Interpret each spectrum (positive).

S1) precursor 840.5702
MZ 87.0377 INT 4
MZ 89.0558 INT 10
MZ 117.0889 INT 3
MZ 121.0583 INT 5
MZ 133.0861 INT 9 "C6H13O3+"
MZ 147.0789 INT 5 "C10H11O+"
MZ 148.0838 INT 4
MZ 149.0956 INT 4 "C10H13O+"
MZ 165.0879 INT 4
MZ 177.1082 INT 4
MZ 226.9535 INT 5
MZ 232.0938 INT 4
MZ 233.1891 INT 26 "C16H25O+"
MZ 271.1536 INT 3 "C14H23O5+"
MZ 277.2177 INT 24 "C18H29O2+"
MZ 311.3017 INT 6
MZ 463.2490 INT 4 "C22H39O10+"
MZ 669.4136 INT 7
MZ 670.4088 INT 5
MZ 823.5480 INT 15
MZ 824.5381 INT 7 "C41H78NO15+ loss of CH4"
MZ 840.5687 INT 100
The ion is C42H82NO15+. Confidence 0.94. Elutes at 14.4 min.

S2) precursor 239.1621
MZ 135.1126 INT 8
MZ 149.1326 INT 6 "C11H17+ loss of CH7NaO3"
MZ 179.1042 INT 12 "C9H16NaO2+ loss of C3H8O"
MZ 180.1801 INT 6
MZ 192.9962 INT 10
MZ 235.0588 INT 7
MZ 239.1616 INT 100 "precursor"
Ion C12H24NaO3+, likely [M+Na]+ of C12H24O3; structure open. Likely class: Fatty Acyls. This ion alone may not settle the call. Confidence 0.92. Elutes at 4.3 min.

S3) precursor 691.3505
MZ 127.0346 INT 9
MZ 131.0698 INT 9 "C6H11O3+"
MZ 145.0474 INT 10
MZ 150.1346 INT 11
MZ 159.1121 INT 13 "C7H15N2O2+"
MZ 173.0387 INT 17
MZ 177.1226 INT 9 "C7H17N2O3+"
MZ 179.1448 INT 10 "C9H20FO2+"
MZ 269.1773 INT 100
MZ 270.1827 INT 13
MZ 331.2314 INT 11
MZ 349.2395 INT 20
MZ 367.2516 INT 13
MZ 374.1480 INT 10
MZ 385.2749 INT 10
MZ 413.2190 INT 16
MZ 414.2239 INT 9
MZ 431.2232 INT 12
MZ 511.2931 INT 25
MZ 512.2805 INT 12
MZ 553.3214 INT 9
MZ 689.3267 INT 12
Level 4: C39H43FN8O3 | [M+H]+. Elutes at 4.3 min.

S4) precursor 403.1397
MZ 175.1125 INT 2 "C12H15O+"
MZ 177.0822 INT 2
MZ 178.0618 INT 2
MZ 241.0685 INT 2 "C11H13O6+ loss of C10H10O2"
MZ 269.0805 INT 2 "C16H13O4+ loss of C5H10O4"
MZ 299.0582 INT 2
MZ 312.0568 INT 2
MZ 315.0550 INT 5
MZ 324.0906 INT 2
MZ 327.0843 INT 4 "C18H15O6+ loss of C3H8O2"
MZ 330.0762 INT 2
MZ 339.0840 INT 3 "C19H15O6+ loss of C2H8O2"
MZ 347.6598 INT 2
MZ 355.0810 INT 4 "C19H15O7+ loss of C2H8O"
MZ 357.0976 INT 3 "C19H17O7+ loss of C2H6O"
MZ 369.0934 INT 5 "C20H17O7+ loss of CH6O"
MZ 370.0985 INT 6
MZ 373.0919 INT 22 "C19H17O8+ loss of C2H6"
MZ 374.1011 INT 5
MZ 387.1078 INT 9 "C20H19O8+ loss of CH4"
MZ 388.1120 INT 7
MZ 403.1400 INT 100 "precursor"
Ion C21H23O8+, likely [M+H]+ of C21H22O8; structure open. Likely class: Flavonoids. Confidence 0.93. Elutes at 5.1 min.
Structure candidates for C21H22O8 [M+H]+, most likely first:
Hexamethylquercetagetin, COc1ccc(-c2oc3cc(OC)c(OC)c(OC)c3c(=O)c2OC)cc1OC: 0.07
Nobiletin, COc1ccc(-c2cc(=O)c3c(OC)c(OC)c(OC)c(OC)c3o2)cc1OC: 0.06
none of these: 0.87

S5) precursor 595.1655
MZ 85.0258 INT 2
MZ 145.0234 INT 3
MZ 177.0533 INT 7
MZ 207.0649 INT 4
MZ 286.9980 INT 2
MZ 287.0555 INT 100 "C15H11O6+"
MZ 288.0600 INT 11
MZ 313.0702 INT 7
MZ 326.1433 INT 6
MZ 327.1425 INT 4
MZ 343.0827 INT 11
MZ 367.0761 INT 4
MZ 393.0976 INT 3
MZ 413.1836 INT 4
MZ 427.1069 INT 3
MZ 445.1147 INT 8
MZ 449.1082 INT 34 "C21H21O11+ loss of C6H10O4"
MZ 450.1165 INT 5
MZ 463.1236 INT 10 "C22H23O11+ loss of C5H8O4"
MZ 464.1332 INT 4
MZ 574.1890 INT 3
MZ 595.1702 INT 21 "precursor"
[M+H]+ of C27H30O15. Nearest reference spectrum kaempferol-3-O-rutinoside, CC1OC(OCC2OC(Oc3c(-c4ccc(O)cc4)oc4cc(O)cc(O)c4c3=O)C(O)C(O)C2O)C(O)C(O)C1O; the fit is partial, so an isomer is as likely. Ambiguous: Luteolin 7-rutinoside (CC1OC(OCC2OC(Oc3cc(O)c4c(=O)cc(-c5ccc(O)c(O)c5)oc4c3)C(O)C(O)C2O)C(O)C(O)C1O) fits too. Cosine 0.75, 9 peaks. Elutes at 2.4 min.

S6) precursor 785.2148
MZ 85.0236 INT 3
MZ 127.0363 INT 6
MZ 145.0478 INT 8 "C6H9O4+"
MZ 163.0589 INT 3
MZ 205.0688 INT 2
MZ 229.0512 INT 3
MZ 289.0906 INT 2
MZ 302.0442 INT 3
MZ 303.0414 INT 2
MZ 307.1134 INT 3
MZ 317.0660 INT 100 "C16H13O7+"
MZ 318.0693 INT 21
MZ 623.1638 INT 11
MZ 624.1651 INT 4
MZ 782.4279 INT 3
MZ 783.3894 INT 3
MZ 783.4320 INT 5
Ion C34H41O21+, likely [M+H]+ of C34H40O21; structure open. Confidence 0.95. Elutes at 2.5 min.

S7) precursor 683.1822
MZ 85.0240 INT 6
MZ 103.0338 INT 4
MZ 127.0376 INT 3
MZ 145.0483 INT 11 "C6H9O4+"
MZ 175.0377 INT 3
MZ 187.0636 INT 4
MZ 205.0835 INT 3
MZ 309.2310 INT 3
MZ 319.0443 INT 17 "C15H11O8+"
MZ 320.0448 INT 3
MZ 347.0405 INT 15 "C16H11O9+"
MZ 348.0418 INT 7
MZ 361.0966 INT 3
MZ 362.0670 INT 9
MZ 377.0898 INT 100 "C11H21O14+"
MZ 378.0917 INT 25
MZ 379.1024 INT 7 "C18H19O9+"
MZ 392.1084 INT 3
MZ 526.2249 INT 4
MZ 681.2850 INT 4
MZ 681.3444 INT 3
MZ 683.1816 INT 6 "precursor"
Ion C30H35O18+, likely [M+H]+ of C30H34O18; structure open. Confidence 0.91. Elutes at 3.0 min.

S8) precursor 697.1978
MZ 97.0210 INT 2
MZ 145.0383 INT 2
MZ 174.0765 INT 2
MZ 203.0687 INT 2
MZ 255.0340 INT 3
MZ 271.0854 INT 3
MZ 273.1340 INT 2
MZ 315.0529 INT 3
MZ 318.0414 INT 2
MZ 333.0641 INT 5 "C9H17O13+"
MZ 343.0461 INT 5
MZ 357.0490 INT 2
MZ 361.0549 INT 10 "C17H13O9+"
MZ 376.0818 INT 8
MZ 391.1044 INT 100
MZ 392.1077 INT 24
MZ 393.1057 INT 3
MZ 402.9769 INT 2
MZ 475.1479 INT 2
MZ 694.7885 INT 2
MZ 695.4007 INT 3
MZ 697.1958 INT 9 "precursor"
Ion C31H37O18+, likely [M+H]+ of C31H36O18; structure open. Confidence 0.94. Elutes at 3.8 min.
Structure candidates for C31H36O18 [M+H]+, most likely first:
COc1cc(-c2oc3c(OC)c(O)c(OC)c(OC)c3c(=O)c2OC2OC(COC(=O)CC(C)(O)CC(=O)O)C(O)C(O)C2O)ccc1O: 0.26
none of these: 0.74

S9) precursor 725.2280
MZ 361.0906 INT 5 "C18H17O8+"
MZ 386.1043 INT 3
MZ 389.0878 INT 26
MZ 390.0863 INT 5
MZ 404.1106 INT 9
MZ 419.0582 INT 2
MZ 419.1344 INT 100
MZ 420.1377 INT 29
MZ 421.1415 INT 4
MZ 725.2288 INT 13 "precursor"
Ion C33H41O18+, likely [M+H]+ of C33H40O18; structure open. Likely class: Flavonoids. Confidence 0.97. Elutes at 4.1 min.
Structure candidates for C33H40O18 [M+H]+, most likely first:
Natsudaidain 3-(4-O-3-hydroxy-3-methylglutaroylglucoside), COc1ccc(-c2oc3c(OC)c(OC)c(OC)c(OC)c3c(=O)c2OC2OC(CO)C(OC(=O)CC(C)(O)CC(=O)O)C(O)C2O)cc1OC: 0.43
COc1ccc(-c2oc3c(OC)c(OC)c(OC)c(OC)c3c(=O)c2OC2OC(COC(=O)CC(C)(O)CC(=O)O)C(O)C(O)C2O)cc1OC: 0.36
none of these: 0.21

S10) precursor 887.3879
MZ 121.0622 INT 6 "C6H10NaO+"
MZ 125.0584 INT 6
MZ 163.0765 INT 5
MZ 164.0711 INT 7
MZ 173.1277 INT 6
MZ 177.0741 INT 5 "C7H13O5+"
MZ 207.1384 INT 6 "C13H19O2+"
MZ 221.1229 INT 7
MZ 251.1270 INT 8 "C14H19O4+"
MZ 252.1274 INT 5
MZ 265.0813 INT 5 "C15H14NaO3+"
MZ 325.1429 INT 6
MZ 347.0934 INT 6
MZ 356.0974 INT 5
MZ 369.1566 INT 44
MZ 421.1607 INT 5
MZ 455.1892 INT 100
MZ 456.1278 INT 6
MZ 456.1945 INT 16
MZ 457.1989 INT 8
MZ 528.3192 INT 6
MZ 855.5443 INT 6
Ion C40H64NaO20+, likely [2M+Na]+ of C20H32O10; structure open. This ion alone may not settle the call. Confidence 0.91. Elutes at 3.1 min.

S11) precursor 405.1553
MZ 105.0506 INT 8
MZ 183.0282 INT 7 "C8H7O5+"
MZ 191.0657 INT 4
MZ 193.0645 INT 4
MZ 211.0226 INT 16 "C9H7O6+ loss of C12H18O2"
MZ 212.0244 INT 4
MZ 213.0466 INT 4
MZ 215.1227 INT 4
MZ 226.0463 INT 17
MZ 241.0713 INT 98 "C11H13O6+ loss of C10H12O2"
MZ 242.0760 INT 8
MZ 244.0568 INT 4
MZ 330.0682 INT 6
MZ 355.0784 INT 4
MZ 364.1548 INT 3
MZ 370.1002 INT 5
MZ 373.1027 INT 8
MZ 374.0976 INT 7
MZ 387.1134 INT 5
MZ 388.1067 INT 4
MZ 403.1394 INT 63
MZ 405.1545 INT 100 "precursor"
Ion C21H25O8+, likely [M+H]+ of C21H24O8; structure open. Confidence 0.90. Elutes at 5.1 min.
Structure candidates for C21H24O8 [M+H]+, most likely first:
Citromitin, COc1ccc(C2CC(=O)c3c(OC)c(OC)c(OC)c(OC)c3O2)cc1OC: 0.44
COc1c(C)cc(C2CC(=O)c3c(OC)c(OC)c(OC)c(OC)c3O2)cc1O: 0.08
none of these: 0.48

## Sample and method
Source: Citrus sinensis
MS platform: maXis 4G
Sample: material: leaf; extract: ethanol (100%)
Title: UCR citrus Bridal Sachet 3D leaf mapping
Keywords: citrus, orange, HLB, greening, leaf
